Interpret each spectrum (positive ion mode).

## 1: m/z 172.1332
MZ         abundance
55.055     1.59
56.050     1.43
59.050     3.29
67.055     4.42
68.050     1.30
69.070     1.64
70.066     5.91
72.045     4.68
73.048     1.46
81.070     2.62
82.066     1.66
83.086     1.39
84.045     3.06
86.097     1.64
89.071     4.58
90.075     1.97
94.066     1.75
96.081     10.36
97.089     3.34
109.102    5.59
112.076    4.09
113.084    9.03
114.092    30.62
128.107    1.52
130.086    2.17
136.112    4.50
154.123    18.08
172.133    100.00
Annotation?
Composition C9H18NO2+; not identified further. Energy setting: 30.
Peak assignments: m/z 172.133 C9H18NO2+ precursor; m/z 154.123 C9H16NO+ (H2O lost); m/z 136.112 C9H14N+ (2 H2O lost); m/z 130.086 C6H12NO2+ (C3H6 lost); m/z 128.107 C7H14NO+ (C2H4O lost); m/z 114.092 C6H12NO+ (C3H6O lost); m/z 112.076 C6H10NO+ (C3H8O lost); m/z 109.102 C8H13+ (CH5NO2 lost); m/z 96.081 C6H10N+ (C3H8O2 lost); m/z 94.066 C6H8N+ (C3H10O2 lost); m/z 86.097 C5H12N+ (C4H6O2 lost); m/z 84.045 C4H6NO+ (C5H12O lost); m/z 83.086 C6H11+ (C3H7NO2 lost); m/z 82.066 C5H8N+ (C4H10O2 lost); m/z 81.070 C6H9+ (C3H9NO2 lost); m/z 72.045 C3H6NO+; m/z 70.066 C4H8N+; m/z 69.070 C5H9+; m/z 68.050 C4H6N+; m/z 67.055 C5H7+; m/z 59.050 C3H7O+; m/z 56.050 C3H6N+; m/z 55.055 C4H7+

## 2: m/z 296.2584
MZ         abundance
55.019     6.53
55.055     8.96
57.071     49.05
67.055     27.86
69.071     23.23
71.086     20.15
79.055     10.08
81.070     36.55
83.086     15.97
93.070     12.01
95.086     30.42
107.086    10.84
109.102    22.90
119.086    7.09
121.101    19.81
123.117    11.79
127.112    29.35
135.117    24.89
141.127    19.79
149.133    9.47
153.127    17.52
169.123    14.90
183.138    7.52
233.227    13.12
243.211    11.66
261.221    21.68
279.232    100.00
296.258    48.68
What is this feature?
Composition C18H34NO2+; not identified further. Energy setting: 30.
Peak assignments: m/z 296.258 C18H34NO2+ precursor; m/z 279.232 C18H31O2+ (NH3 lost); m/z 261.221 C18H29O+ (H2O + NH3 lost); m/z 243.211 C18H27+ (2 H2O + NH3 lost); m/z 233.227 C17H29+ (CH5NO2 lost); m/z 183.138 C11H19O2+; m/z 169.123 C10H17O2+; m/z 153.127 C10H17O+; m/z 149.133 C11H17+; m/z 141.127 C9H17O+; m/z 135.117 C10H15+; m/z 127.112 C8H15O+; m/z 123.117 C9H15+; m/z 121.101 C9H13+; m/z 119.086 C9H11+; m/z 109.102 C8H13+; m/z 107.086 C8H11+; m/z 95.086 C7H11+; m/z 93.070 C7H9+; m/z 83.086 C6H11+; m/z 81.070 C6H9+; m/z 79.055 C6H7+; m/z 71.086 C5H11+; m/z 69.071 C5H9+; m/z 67.055 C5H7+; m/z 57.071 C4H9+; m/z 55.055 C4H7+; m/z 55.019 C3H3O+

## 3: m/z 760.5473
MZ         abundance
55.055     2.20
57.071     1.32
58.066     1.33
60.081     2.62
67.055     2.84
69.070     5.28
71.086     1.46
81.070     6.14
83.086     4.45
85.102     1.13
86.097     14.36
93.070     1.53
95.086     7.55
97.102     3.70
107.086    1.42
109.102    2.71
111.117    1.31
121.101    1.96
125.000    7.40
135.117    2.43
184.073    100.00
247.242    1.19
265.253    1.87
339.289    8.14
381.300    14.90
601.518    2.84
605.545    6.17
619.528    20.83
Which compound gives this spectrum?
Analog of PC 29:1; mass difference +70.0419, +C4H6O. Ion C41H79NO9P+, neutral C41H78NO9P. The formula is firmer than the structure. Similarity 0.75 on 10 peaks. Energy setting: 30.
Peak assignments: m/z 381.300 C23H41O4+; m/z 184.073 C5H15NO4P+; m/z 135.117 C10H15+; m/z 125.000 C2H6O4P+; m/z 121.101 C9H13+; m/z 111.117 C8H15+; m/z 109.102 C8H13+; m/z 97.102 C7H13+; m/z 95.086 C7H11+

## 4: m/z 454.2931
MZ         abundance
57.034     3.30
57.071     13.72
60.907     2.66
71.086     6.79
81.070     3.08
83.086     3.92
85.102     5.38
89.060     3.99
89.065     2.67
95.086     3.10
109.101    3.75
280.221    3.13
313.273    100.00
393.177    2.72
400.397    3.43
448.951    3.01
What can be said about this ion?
Lipid: LPE 16:0 (C21H44NO7P, [M+H]+). Energy setting: 30.
Peak assignments: m/z 85.102 C6H13+; m/z 71.086 C5H11+; m/z 57.071 C4H9+

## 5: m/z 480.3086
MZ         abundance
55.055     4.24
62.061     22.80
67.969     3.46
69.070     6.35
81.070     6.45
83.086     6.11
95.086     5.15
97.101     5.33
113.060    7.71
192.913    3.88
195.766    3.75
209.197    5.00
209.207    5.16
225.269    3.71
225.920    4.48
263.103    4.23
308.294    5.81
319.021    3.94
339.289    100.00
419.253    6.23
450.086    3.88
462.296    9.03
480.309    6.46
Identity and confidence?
[M+H]+ of LPE 18:1, C23H46NO7P (rule-based lipid annotation). Energy setting: 30.
Peak assignments: m/z 480.309 C23H47NO7P+ precursor; m/z 113.060 C6H9O2+; m/z 97.101 C7H13+; m/z 95.086 C7H11+; m/z 83.086 C6H11+; m/z 81.070 C6H9+; m/z 69.070 C5H9+; m/z 62.061 C2H8NO+; m/z 55.055 C4H7+

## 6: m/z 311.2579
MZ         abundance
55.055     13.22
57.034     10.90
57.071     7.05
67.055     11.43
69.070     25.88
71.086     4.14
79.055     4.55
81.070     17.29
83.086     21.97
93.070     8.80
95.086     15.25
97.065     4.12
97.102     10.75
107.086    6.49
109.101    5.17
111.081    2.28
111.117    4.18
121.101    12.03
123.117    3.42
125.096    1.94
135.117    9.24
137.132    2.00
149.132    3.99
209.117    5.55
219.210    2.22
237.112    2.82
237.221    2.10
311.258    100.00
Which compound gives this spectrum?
Composition C19H35O3+; not identified further. Energy setting: 30.
Peak assignments: m/z 311.258 C19H35O3+ precursor; m/z 237.221 C16H29O+ (C3H6O2 lost); m/z 219.210 C16H27+ (C3H8O3 lost); m/z 149.132 C11H17+; m/z 137.132 C10H17+; m/z 135.117 C10H15+; m/z 125.096 C8H13O+; m/z 123.117 C9H15+; m/z 121.101 C9H13+; m/z 111.117 C8H15+; m/z 111.081 C7H11O+; m/z 109.101 C8H13+; m/z 107.086 C8H11+; m/z 97.102 C7H13+; m/z 97.065 C6H9O+; m/z 95.086 C7H11+; m/z 93.070 C7H9+; m/z 83.086 C6H11+; m/z 81.070 C6H9+; m/z 79.055 C6H7+; m/z 71.086 C5H11+; m/z 69.070 C5H9+; m/z 67.055 C5H7+; m/z 57.071 C4H9+; m/z 57.034 C3H5O+; m/z 55.055 C4H7+

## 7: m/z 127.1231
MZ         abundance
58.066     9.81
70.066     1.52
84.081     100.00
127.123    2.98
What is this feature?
Composition C7H15N2+; not identified further. Energy setting: 30.
Peak assignments: m/z 127.123 C7H15N2+ precursor; m/z 84.081 C5H10N+ (C2H5N lost); m/z 58.066 C3H8N+ (C4H7N lost)

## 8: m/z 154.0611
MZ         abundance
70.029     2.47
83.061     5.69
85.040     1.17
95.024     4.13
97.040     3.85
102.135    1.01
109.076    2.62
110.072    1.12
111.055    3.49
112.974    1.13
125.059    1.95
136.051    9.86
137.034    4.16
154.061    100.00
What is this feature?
Likely formula C6H7N3O2 ([M+H]+, ion C6H8N3O2+). Energy setting: 30.
Peak assignments: m/z 154.061 C6H8N3O2+ precursor; m/z 137.034 C6H5N2O2+ (NH3 lost); m/z 136.051 C6H6N3O+ (H2O lost); m/z 125.059 C5H7N3O+•; m/z 111.055 C5H7N2O+ (HNCO lost); m/z 110.072 C5H8N3+ (CO2 lost); m/z 97.040 C4H5N2O+ (C2H3NO lost); m/z 95.024 C4H3N2O+ (C2H5NO lost); m/z 85.040 C3H5N2O+ (C3H3NO lost); m/z 83.061 C4H7N2+ (C2HNO2 lost); m/z 70.029 C3H4NO+ (C3H4N2O lost)

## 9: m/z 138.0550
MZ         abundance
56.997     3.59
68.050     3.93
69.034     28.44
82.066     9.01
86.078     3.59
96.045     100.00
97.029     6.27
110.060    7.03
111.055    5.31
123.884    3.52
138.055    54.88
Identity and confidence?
Composition C7H8NO2+; not identified further. May be an in-source fragment. Energy setting: 30.
Peak assignments: m/z 138.055 C7H8NO2+ precursor; m/z 110.060 C6H8NO+ (CO lost); m/z 97.029 C5H5O2+ (C2H3N lost); m/z 96.045 C5H6NO+ (C2H2O lost); m/z 82.066 C5H8N+ (C2O2 lost); m/z 69.034 C4H5O+ (C3H3NO lost)

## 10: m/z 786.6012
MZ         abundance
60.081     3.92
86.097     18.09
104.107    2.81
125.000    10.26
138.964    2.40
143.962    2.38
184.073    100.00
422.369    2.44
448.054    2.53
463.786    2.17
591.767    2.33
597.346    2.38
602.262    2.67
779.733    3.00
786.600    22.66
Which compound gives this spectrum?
Level 3: PC 36:2 | C44H84NO8P | [M+H]+. Energy setting: 30.
Peak assignments: m/z 786.600 C44H85NO8P+ precursor; m/z 184.073 C5H15NO4P+; m/z 125.000 C2H6O4P+; m/z 86.097 C5H12N+

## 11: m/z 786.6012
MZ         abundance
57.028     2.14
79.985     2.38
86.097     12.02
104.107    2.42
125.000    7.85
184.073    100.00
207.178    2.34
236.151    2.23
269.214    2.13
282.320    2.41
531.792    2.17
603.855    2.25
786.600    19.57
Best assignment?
[M+H]+ of PC 36:2, C44H84NO8P (rule-based lipid annotation). Energy setting: 30.
Peak assignments: m/z 786.600 C44H85NO8P+ precursor; m/z 184.073 C5H15NO4P+; m/z 125.000 C2H6O4P+; m/z 86.097 C5H12N+

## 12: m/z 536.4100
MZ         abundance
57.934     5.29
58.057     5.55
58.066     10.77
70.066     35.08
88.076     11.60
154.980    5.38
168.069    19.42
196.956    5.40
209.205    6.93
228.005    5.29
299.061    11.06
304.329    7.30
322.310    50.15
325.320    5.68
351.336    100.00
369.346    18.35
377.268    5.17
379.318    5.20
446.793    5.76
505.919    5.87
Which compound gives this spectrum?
Unassigned. Energy setting: 30.

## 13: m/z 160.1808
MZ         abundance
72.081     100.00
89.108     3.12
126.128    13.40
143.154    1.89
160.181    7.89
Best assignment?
Composition C8H22N3+; not identified further. Class: Organonitrogen compounds. Energy setting: 30.
Peak assignments: m/z 160.181 C8H22N3+ precursor; m/z 72.081 C4H10N+ (C4H12N2 lost)

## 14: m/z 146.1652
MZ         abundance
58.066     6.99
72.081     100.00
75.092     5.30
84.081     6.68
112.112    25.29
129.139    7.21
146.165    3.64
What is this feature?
C7H19N3, seen as [M+H]+. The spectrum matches spermidine, NCCCCNCCCN (MSI level 2). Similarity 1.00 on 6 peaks. Energy setting: 30.
Peak assignments: m/z 146.165 C7H20N3+ precursor; m/z 129.139 C7H17N2+ (NH3 lost); m/z 75.092 C3H11N2+ (C4H9N lost); m/z 72.081 C4H10N+ (*CCCCN); m/z 58.066 C3H8N+ (C4H12N2 lost)

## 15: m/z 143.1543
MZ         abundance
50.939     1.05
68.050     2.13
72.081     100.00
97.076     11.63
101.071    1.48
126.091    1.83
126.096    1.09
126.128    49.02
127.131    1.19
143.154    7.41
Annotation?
Composition C8H19N2+; not identified further. Class: Organonitrogen compounds. Energy setting: 30.
Peak assignments: m/z 143.154 C8H19N2+ precursor; m/z 126.128 C8H16N+ (NH3 lost); m/z 72.081 C4H10N+ (C4H9N lost)

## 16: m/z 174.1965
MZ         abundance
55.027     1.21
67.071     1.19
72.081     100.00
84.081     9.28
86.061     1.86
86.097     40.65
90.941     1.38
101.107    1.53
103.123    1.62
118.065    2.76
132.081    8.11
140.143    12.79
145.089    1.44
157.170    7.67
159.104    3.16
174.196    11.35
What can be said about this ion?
Likely formula C9H23N3 ([M+H]+, ion C9H24N3+). Energy setting: 30.
Peak assignments: m/z 174.196 C9H24N3+ precursor; m/z 157.170 C9H21N2+ (NH3 lost); m/z 86.097 C5H12N+ (C4H12N2 lost); m/z 84.081 C5H10N+ (C4H14N2 lost); m/z 72.081 C4H10N+
Ranked candidates for C9H23N3 [M+H]+: 1-N-(4-aminobutyl)pentane-1,4-diamine, CC(N)CCCNCCCCN (0.15); N'-(4-aminobutyl)pentane-1,5-diamine, NCCCCCNCCCCN (0.15); none of these (0.70)

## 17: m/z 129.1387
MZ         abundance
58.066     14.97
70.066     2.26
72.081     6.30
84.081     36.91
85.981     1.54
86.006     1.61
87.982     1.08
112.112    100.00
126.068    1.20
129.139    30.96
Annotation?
Likely formula C7H16N2 ([M+H]+, ion C7H17N2+). Energy setting: 30.
Peak assignments: m/z 129.139 C7H17N2+ precursor; m/z 112.112 C7H14N+ (NH3 lost); m/z 84.081 C5H10N+ (C2H7N lost); m/z 72.081 C4H10N+ (C3H7N lost); m/z 58.066 C3H8N+ (C4H9N lost)
Ranked candidates for C7H16N2 [M+H]+: 3-pyrrolidin-1-ylpropan-1-amine, NCCCN1CCCC1 (0.23); none of these (0.77)

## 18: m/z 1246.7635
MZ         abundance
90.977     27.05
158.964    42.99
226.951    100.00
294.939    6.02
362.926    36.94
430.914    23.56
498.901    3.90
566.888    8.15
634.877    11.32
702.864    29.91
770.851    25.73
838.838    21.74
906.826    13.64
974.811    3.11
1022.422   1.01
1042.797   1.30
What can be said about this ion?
No confident match or formula. Energy setting: 30.

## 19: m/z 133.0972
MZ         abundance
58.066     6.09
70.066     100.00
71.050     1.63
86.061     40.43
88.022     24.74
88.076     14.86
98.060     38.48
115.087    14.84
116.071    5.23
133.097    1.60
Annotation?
Likely formula C5H12N2O2 ([M+H]+, ion C5H13N2O2+). Energy setting: 30.
Peak assignments: m/z 133.097 C5H13N2O2+ precursor; m/z 116.071 C5H10NO2+ (NH3 lost); m/z 115.087 C5H11N2O+ (H2O lost); m/z 98.060 C5H8NO+ (H2O + NH3 lost); m/z 88.076 C4H10NO+ (CH3NO lost); m/z 86.061 C4H8NO+ (CH5NO lost); m/z 70.066 C4H8N+ (CH5NO2 lost); m/z 58.066 C3H8N+ (C2H5NO2 lost)

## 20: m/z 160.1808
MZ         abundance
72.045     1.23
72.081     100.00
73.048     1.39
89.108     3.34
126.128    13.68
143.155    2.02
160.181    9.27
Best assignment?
Composition C8H22N3+; not identified further. Class: Organonitrogen compounds. Energy setting: 30.
Peak assignments: m/z 160.181 C8H22N3+ precursor; m/z 72.081 C4H10N+ (C4H12N2 lost)

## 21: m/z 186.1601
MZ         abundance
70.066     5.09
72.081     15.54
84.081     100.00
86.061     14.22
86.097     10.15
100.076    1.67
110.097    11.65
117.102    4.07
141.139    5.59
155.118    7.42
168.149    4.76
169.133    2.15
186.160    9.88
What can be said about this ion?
Composition C9H20N3O+; not identified further. Class: Carboxylic acids and derivatives. Energy setting: 30.
Peak assignments: m/z 186.160 C9H20N3O+ precursor; m/z 168.149 C9H18N3+ (H2O lost); m/z 155.118 C8H15N2O+ (CH5N lost); m/z 141.139 C8H17N2+ (CH3NO lost); m/z 117.102 C5H13N2O+ (C4H7N lost); m/z 110.097 C7H12N+ (C2H8N2O lost); m/z 86.097 C5H12N+; m/z 86.061 C4H8NO+; m/z 84.081 C5H10N+; m/z 72.081 C4H10N+; m/z 70.066 C4H8N+

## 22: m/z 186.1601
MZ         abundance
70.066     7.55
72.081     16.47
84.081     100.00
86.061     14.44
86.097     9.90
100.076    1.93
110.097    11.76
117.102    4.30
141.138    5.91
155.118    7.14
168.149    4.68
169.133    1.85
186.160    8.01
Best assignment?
Composition C9H20N3O+; not identified further. Energy setting: 30.
Peak assignments: m/z 186.160 C9H20N3O+ precursor; m/z 168.149 C9H18N3+ (H2O lost); m/z 155.118 C8H15N2O+ (CH5N lost); m/z 141.138 C8H17N2+ (CH3NO lost); m/z 117.102 C5H13N2O+ (C4H7N lost); m/z 110.097 C7H12N+ (C2H8N2O lost); m/z 86.097 C5H12N+; m/z 86.061 C4H8NO+; m/z 84.081 C5H10N+; m/z 72.081 C4H10N+; m/z 70.066 C4H8N+
